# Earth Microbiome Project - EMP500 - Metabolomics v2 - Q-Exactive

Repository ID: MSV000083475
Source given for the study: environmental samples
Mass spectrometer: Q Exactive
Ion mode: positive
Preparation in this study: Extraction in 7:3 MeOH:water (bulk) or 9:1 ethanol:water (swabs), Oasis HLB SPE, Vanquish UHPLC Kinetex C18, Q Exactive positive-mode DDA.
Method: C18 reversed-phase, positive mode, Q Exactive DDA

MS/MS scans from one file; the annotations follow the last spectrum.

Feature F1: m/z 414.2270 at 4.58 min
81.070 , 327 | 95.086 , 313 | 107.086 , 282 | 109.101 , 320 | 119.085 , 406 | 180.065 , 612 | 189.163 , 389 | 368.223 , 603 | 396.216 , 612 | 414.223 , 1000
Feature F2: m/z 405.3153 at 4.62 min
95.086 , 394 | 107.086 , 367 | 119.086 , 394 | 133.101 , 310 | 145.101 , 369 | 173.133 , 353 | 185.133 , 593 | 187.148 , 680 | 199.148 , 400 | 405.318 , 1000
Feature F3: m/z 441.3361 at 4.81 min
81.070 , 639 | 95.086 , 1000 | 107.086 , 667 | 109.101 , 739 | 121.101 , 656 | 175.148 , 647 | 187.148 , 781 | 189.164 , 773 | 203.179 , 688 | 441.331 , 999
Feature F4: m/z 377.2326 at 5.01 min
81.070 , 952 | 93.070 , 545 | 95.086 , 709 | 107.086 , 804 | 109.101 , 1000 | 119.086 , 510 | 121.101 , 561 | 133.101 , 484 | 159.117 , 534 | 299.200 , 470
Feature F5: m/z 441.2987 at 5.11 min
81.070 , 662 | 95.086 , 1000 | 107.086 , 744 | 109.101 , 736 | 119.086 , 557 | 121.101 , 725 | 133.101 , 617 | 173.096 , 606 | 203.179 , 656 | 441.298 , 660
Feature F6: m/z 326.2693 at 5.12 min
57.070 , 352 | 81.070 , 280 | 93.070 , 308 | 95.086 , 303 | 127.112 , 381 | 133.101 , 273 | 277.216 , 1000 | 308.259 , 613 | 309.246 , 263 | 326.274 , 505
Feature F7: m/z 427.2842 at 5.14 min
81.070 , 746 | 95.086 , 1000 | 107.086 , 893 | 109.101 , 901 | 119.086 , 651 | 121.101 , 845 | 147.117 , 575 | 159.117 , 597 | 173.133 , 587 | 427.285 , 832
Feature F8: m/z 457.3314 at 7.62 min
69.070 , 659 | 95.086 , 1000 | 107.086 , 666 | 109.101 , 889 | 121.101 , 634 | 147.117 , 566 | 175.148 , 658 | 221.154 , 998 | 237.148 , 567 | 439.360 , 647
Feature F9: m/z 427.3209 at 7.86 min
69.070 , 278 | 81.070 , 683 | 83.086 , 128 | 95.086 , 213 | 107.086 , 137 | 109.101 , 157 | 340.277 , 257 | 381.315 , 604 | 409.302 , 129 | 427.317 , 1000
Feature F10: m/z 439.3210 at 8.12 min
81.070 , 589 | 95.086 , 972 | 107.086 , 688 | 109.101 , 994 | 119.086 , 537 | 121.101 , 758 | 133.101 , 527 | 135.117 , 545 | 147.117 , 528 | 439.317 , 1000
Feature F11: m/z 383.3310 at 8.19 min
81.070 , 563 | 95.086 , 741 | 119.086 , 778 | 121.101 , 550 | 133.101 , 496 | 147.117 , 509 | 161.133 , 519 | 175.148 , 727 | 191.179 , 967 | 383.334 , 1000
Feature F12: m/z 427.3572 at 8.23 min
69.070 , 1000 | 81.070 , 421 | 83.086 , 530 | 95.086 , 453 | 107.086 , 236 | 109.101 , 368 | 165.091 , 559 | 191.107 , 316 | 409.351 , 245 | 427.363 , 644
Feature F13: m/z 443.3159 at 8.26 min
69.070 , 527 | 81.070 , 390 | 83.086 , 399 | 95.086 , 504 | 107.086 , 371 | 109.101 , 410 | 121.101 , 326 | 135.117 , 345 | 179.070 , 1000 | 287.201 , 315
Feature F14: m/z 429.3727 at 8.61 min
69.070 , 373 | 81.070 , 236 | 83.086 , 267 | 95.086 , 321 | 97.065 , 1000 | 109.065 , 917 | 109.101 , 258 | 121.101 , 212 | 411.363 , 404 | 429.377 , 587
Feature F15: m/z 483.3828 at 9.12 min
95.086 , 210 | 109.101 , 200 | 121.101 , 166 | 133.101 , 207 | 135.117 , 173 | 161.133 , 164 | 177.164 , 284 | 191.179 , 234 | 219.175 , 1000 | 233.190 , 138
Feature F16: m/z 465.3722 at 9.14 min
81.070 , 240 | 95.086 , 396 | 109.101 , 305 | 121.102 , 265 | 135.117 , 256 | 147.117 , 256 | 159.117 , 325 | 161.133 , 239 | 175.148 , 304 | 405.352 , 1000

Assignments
F1 (414.2270): Not annotated.
F2 (405.3153): No annotation.
F3 (441.3361): Not annotated.
F4 (377.2326): Not annotated.
F5 (441.2987): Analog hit: Asiatic Acid | CC1CCC2(C(=O)O)CCC3(C)C(=CCC4C5(C)CC(O)C(O)C(C)(CO)C5CCC43C)C2C1C | [M+H-H2O]+ | delta -30.0470 | -C2H6. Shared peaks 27, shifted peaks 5. Ion formula C28H41O4+. The formula is firmer than the structure.
Assigned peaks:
  81.070 = C6H9+
  95.086 = C7H11+
  107.086 = C8H11+
  109.101 = C8H13+
  119.086 = C9H11+
  203.179 = C15H23+
  441.298 = C28H41O4+ (precursor)
F6 (326.2693): No annotation.
F7 (427.2842): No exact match. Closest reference: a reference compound, CC1(C(=O)O)CCC2(C)CCC3(C)C(=C2C1)CC(=O)C1C2(C)CCC(=O)C(C)(C)C2CCC13C ([M+H]+ 469.3312), shifted by -42.0470 (-C3H6). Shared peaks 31, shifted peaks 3. That gives C27H38O4 ([M+H]+). The formula is firmer than the structure.
Assigned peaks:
  81.070 = C6H9+
  95.086 = C7H11+
  107.086 = C8H11+
  109.101 = C8H13+
  119.086 = C9H11+
  427.285 = C27H39O4+ (precursor)
F8 (457.3314): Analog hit: 2a-Acetoxy-3,22-stictandione | CC(=O)OC1CC2(C)C(CCC3(C)C2CCC2C4(C)CCC(C)(C)C(=O)C4CCC23C)C(C)(C)C1=O | [M+H]+ | delta -42.0470 | -C3H6. (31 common, 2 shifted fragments) Ion C29H45O4+, neutral C29H44O4. The link is tentative.
Assigned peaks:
  69.070 = C5H9+
  95.086 = C7H11+
  107.086 = C8H11+
  109.101 = C8H13+
F9 (427.3209): No annotation.
F10 (439.3210): No confident match or formula.
F11 (383.3310): No confident match or formula.
F12 (427.3572): Not annotated.
F13 (443.3159): No confident match or formula.
F14 (429.3727): Unknown.
F15 (483.3828): Ion C32H51O3+, likely [M+H]+ of C32H50O3; structure open.
Assigned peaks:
  95.086 = C7H11+
  109.101 = C8H13+
  177.164 = C13H21+
  191.179 = C14H23+
  219.175 = C15H23O+
  233.190 = C16H25O+
F16 (465.3722): The ion is C32H49O2+.
Assigned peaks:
  81.070 = C6H9+
  95.086 = C7H11+
  109.101 = C8H13+
  405.352 = C30H45+ (loss of C2H4O2)
